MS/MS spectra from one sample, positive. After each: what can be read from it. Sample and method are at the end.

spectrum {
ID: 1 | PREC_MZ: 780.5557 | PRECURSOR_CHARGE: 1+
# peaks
> 60.0817; 4
> 86.0972; 18 (C5H12N+)
> 91.9317; 2
> 125.0002; 11 (C2H6O4P+)
> 184.0739; 100 (C5H15NO4P+)
> 185.0770; 3
> 236.1498; 4
> 762.6238; 2
> 780.5490; 8
}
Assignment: Fragments are those of a phosphatidylcholine. Mass fits PC 36:5, C44H78NO8P, as [M+H]+. Only the total of carbons and double bonds is known. tR 639 s.

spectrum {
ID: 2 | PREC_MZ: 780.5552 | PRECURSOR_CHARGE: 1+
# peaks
> 59.0611; 1
> 60.0816; 4
> 86.0973; 19 (C5H12N+)
> 91.9298; 6
> 102.1284; 15 (C6H16N+)
> 125.0004; 11 (C2H6O4P+)
> 184.0739; 100 (C5H15NO4P+)
> 185.0782; 7
> 236.1501; 4 (C10H22NO5+)
}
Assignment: Lipid: PC 36:5 (C44H78NO8P, [M+H]+). Only the total of carbons and double bonds is known. tR 602 s.

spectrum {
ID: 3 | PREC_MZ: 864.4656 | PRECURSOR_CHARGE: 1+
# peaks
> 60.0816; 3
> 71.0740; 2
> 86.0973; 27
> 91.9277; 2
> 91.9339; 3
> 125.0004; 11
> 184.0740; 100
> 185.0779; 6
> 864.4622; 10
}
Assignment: No annotation. tR 633 s.

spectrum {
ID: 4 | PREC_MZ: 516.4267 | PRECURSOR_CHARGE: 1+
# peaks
> 57.0708; 55 (C4H9+)
> 67.0551; 8 (C5H7+)
> 71.0864; 17 (C5H11+)
> 81.0707; 10 (C6H9+)
> 85.1019; 10 (C6H13+)
> 95.0862; 12 (C7H11+)
> 109.1017; 12 (C8H13+)
> 127.1122; 46 (C8H15O+)
> 128.1155; 3
> 155.1434; 13 (C10H19O+)
> 327.2535; 58 (C19H35O4+)
> 328.2566; 8
> 355.2849; 100 (C21H39O4+)
> 356.2881; 17
}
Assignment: Ion C29H58NO6+, likely [M+NH4]+ of C29H54O6; structure open. Likely class: Glycerolipids. Confidence 0.98. tR 634 s.

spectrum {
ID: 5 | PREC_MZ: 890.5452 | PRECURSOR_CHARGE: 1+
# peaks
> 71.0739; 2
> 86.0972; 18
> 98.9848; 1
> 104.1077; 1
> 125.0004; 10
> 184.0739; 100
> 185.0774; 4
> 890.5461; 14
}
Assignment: Unassigned. tR 612 s.

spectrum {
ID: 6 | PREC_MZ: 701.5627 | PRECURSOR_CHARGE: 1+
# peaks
> 59.0612; 1
> 60.0815; 3
> 86.0972; 16 (C5H12N+)
> 89.0603; 4
> 104.1077; 1
> 125.0003; 12
> 184.0739; 100 (C5H15NO4P+)
> 185.0775; 1
> 701.5558; 4 (precursor)
}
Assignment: sphingomyelin; SM 34:2;O2; C39H77N2O6P; [M+H]+. Only the total of carbons and double bonds is known. tR 614 s.

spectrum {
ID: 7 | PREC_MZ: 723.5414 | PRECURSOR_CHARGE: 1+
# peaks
> 59.0611; 5 (C2H7N2+)
> 60.0533; 3
> 71.0736; 6
> 86.0972; 54 (C5H12N+)
> 88.1127; 5 (C5H14N+)
> 91.9302; 5
> 146.9821; 54
> 262.2538; 3
> 500.4847; 4
> 540.4766; 90
> 541.4800; 23
> 664.4693; 49 (C36H68NNaO6P+)
> 665.4722; 12
> 723.5408; 100 (precursor)
}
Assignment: Ion C39H77N2NaO6P+, likely [M+Na]+ of C39H77N2O6P; structure open. Likely class: Sphingolipids. Confidence 0.98. tR 628 s.

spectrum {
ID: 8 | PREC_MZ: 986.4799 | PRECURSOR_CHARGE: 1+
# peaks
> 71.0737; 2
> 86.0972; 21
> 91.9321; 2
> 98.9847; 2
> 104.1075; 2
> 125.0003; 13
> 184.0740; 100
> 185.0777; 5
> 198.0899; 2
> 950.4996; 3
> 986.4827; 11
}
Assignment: No confident match or formula. tR 601 s.

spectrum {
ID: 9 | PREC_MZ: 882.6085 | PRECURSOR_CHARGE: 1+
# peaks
> 86.0972; 16 (C5H12N+)
> 91.9295; 3
> 91.9345; 1
> 125.0002; 8 (C2H6O4P+)
> 184.0739; 100 (C5H15NO4P+)
> 185.0775; 5
> 223.9914; 1
> 289.0813; 1
> 322.7906; 1
> 788.5859; 1
> 824.5556; 12
> 825.5558; 6
> 871.0397; 1
}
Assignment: Ion C52H85NO8P+, likely [M+H]+ of C52H84NO8P; structure open. Likely class: Glycerophospholipids. Confidence 0.97. tR 632 s.

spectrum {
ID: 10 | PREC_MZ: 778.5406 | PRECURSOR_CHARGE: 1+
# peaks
> 59.0613; 1
> 60.0816; 2
> 86.0972; 19 (C5H12N+)
> 91.9305; 2
> 125.0003; 11 (C2H6O4P+)
> 184.0738; 100 (C5H15NO4P+)
> 185.0778; 3
> 236.1495; 2
> 301.1024; 1
> 403.3003; 1
> 489.3135; 1
> 527.8040; 1
> 778.5434; 7 (precursor)
}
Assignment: Lipid: PC 36:6 (C44H76NO8P, [M+H]+). tR 592 s.

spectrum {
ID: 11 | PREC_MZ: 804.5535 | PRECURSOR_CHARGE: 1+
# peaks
> 60.0816; 3
> 73.0293; 1
> 86.0972; 19 (C5H12N+)
> 91.9302; 5
> 104.1073; 1
> 125.0002; 11 (C2H6O4P+)
> 184.0739; 100 (C5H15NO4P+)
> 185.0778; 4
> 413.2679; 1
> 804.5568; 6 (precursor)
}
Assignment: [M+H]+ of PC 38:7, C46H78NO8P (rule-based lipid annotation). tR 623 s.

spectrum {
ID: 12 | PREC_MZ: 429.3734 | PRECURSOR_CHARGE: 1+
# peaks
> 57.0709; 8 (C4H9+)
> 71.0864; 10 (C5H11+)
> 85.1021; 5 (C6H13+)
> 95.0863; 5 (C7H11+)
> 137.0962; 5 (C9H13O+)
> 149.0964; 7 (C10H13O+)
> 163.1121; 15 (C11H15O+)
> 164.0836; 14
> 165.0914; 100 (C10H13O2+)
> 175.1122; 5 (C12H15O+)
> 177.0914; 9 (C11H13O2+)
> 191.1070; 10 (C12H15O2+)
> 205.1230; 12 (C13H17O2+)
> 429.3739; 51 (precursor)
}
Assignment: Ion formula C29H49O2+; adduct and structure open. Likely class: Prenol lipids. Confidence 0.98. tR 590 s.
Chance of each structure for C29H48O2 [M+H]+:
- Cc1c(C)c2c(c(C)c1O)CCC(C)(C=CCC(C)CCCC(C)CCCC(C)C)O2 (0.26)
- other (0.74)

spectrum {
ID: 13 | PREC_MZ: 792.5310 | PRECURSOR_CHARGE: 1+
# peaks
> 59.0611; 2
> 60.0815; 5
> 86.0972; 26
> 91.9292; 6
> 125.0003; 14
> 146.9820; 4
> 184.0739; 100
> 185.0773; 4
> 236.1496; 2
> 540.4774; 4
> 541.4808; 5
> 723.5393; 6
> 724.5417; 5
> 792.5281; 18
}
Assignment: No confident match or formula. tR 623 s.

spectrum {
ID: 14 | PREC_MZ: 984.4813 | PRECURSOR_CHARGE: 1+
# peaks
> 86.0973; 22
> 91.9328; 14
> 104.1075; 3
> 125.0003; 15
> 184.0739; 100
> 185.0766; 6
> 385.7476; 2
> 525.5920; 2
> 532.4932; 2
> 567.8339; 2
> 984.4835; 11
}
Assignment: Unknown. tR 639 s.

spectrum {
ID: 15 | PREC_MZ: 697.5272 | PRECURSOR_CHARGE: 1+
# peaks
> 59.0611; 27 (C2H7N2+)
> 86.0972; 47 (C5H12N+)
> 88.1130; 8 (C5H14N+)
> 91.9305; 8
> 146.9822; 49
> 330.7215; 7
> 337.4123; 7
> 511.2638; 11
> 514.4623; 73
> 515.4637; 15
> 638.4542; 63 (C34H66NNaO6P+)
> 639.4655; 7
> 680.4537; 9
> 697.5283; 100 (precursor)
}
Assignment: Lipid SM 32:1;O2 (C37H75N2O6P, [M+Na]+); chains and positions are not fixed. Confidence 0.95. tR 604 s.

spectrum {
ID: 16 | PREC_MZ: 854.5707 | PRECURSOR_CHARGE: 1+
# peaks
> 60.0816; 2
> 71.0738; 1
> 86.0972; 19 (C5H12N+)
> 104.1069; 1
> 125.0002; 10 (C2H6O4P+)
> 170.0482; 1
> 184.0738; 100 (C5H15NO4P+)
> 185.0773; 2
> 236.1485; 1
> 296.8639; 1
> 386.1086; 1
> 552.6568; 1
> 692.6765; 1
> 854.5670; 4 (precursor)
}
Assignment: Fragments are those of a phosphatidylcholine. Mass fits PC 42:10, C50H80NO8P, as [M+H]+. Sum composition; the individual chains are not resolved. tR 603 s.

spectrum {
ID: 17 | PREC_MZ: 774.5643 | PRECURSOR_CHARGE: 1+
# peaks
> 59.0612; 4
> 60.0816; 3
> 86.0971; 13 (C5H12N+)
> 91.9296; 6
> 125.0003; 6 (C2H6O4P+)
> 184.0740; 100 (C5H15NO4P+)
> 206.0383; 2
> 222.7580; 3
> 222.8413; 3
> 277.2967; 3
> 288.9046; 3
> 473.8129; 3
> 498.5589; 3
> 774.5579; 11
}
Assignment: Ion formula C42H81NO9P+; adduct and structure open. Likely class: Glycerophospholipids. Confidence 0.95. tR 588 s.

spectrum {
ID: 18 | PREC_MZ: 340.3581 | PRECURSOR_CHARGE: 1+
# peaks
> 57.0707; 16 (C4H9+)
> 59.0613; 6
> 71.0864; 5 (C5H11+)
> 74.0611; 4 (C3H8NO+)
> 83.0861; 5 (C6H11+)
> 85.1019; 4 (C6H13+)
> 88.0763; 6 (C4H10NO+)
> 91.9288; 4
> 91.9334; 4
> 102.0924; 4 (C5H12NO+)
> 232.9096; 4
> 290.6969; 4
> 293.7320; 3
> 340.3584; 100 (precursor)
}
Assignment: Ion C22H46NO+, likely [M+H]+ of C22H45NO; structure open. Confidence 0.90. tR 617 s.
Chance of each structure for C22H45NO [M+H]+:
- Docosanamide, CCCCCCCCCCCCCCCCCCCCCC(N)=O (0.18)
- 4-octadecylmorpholine, CCCCCCCCCCCCCCCCCCN1CCOCC1 (0.04)
- other (0.78)

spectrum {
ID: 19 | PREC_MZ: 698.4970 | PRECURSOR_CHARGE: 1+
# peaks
> 57.0709; 10 (C4H9+)
> 71.0864; 10 (C5H11+)
> 81.0709; 8 (C6H9+)
> 91.9303; 9
> 95.0862; 9 (C7H11+)
> 97.1018; 7 (C7H13+)
> 107.0860; 8 (C8H11+)
> 111.0445; 7 (C6H7O2+)
> 119.0861; 100 (C9H11+)
> 135.0809; 10 (C9H11O+)
> 267.2696; 9 (C18H35O+)
> 413.3275; 22 (C24H45O5+)
> 529.3882; 8 (C33H53O5+)
> 547.4019; 13 (C33H55O6+)
}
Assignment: Ion C42H68NO7+, likely [M+NH4]+ of C42H64O7; structure open. Confidence 0.91. tR 618 s.
Chance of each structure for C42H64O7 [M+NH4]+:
- CCCCCCCCCCCCCCCCCC(=O)OCC(O)C1OC(c2ccc(C)c(C)c2)OC2COC(c3ccc(C)c(C)c3)OC21 (0.47)
- other (0.53)

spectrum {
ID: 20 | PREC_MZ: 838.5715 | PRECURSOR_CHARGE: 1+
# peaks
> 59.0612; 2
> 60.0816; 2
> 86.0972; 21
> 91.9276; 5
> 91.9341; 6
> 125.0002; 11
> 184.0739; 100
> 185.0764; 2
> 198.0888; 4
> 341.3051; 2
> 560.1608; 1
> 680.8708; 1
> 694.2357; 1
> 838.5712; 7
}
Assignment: Unassigned. tR 600 s.

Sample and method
Source: Homo sapiens
Mass spectrometer: Q-Exactive
Preparation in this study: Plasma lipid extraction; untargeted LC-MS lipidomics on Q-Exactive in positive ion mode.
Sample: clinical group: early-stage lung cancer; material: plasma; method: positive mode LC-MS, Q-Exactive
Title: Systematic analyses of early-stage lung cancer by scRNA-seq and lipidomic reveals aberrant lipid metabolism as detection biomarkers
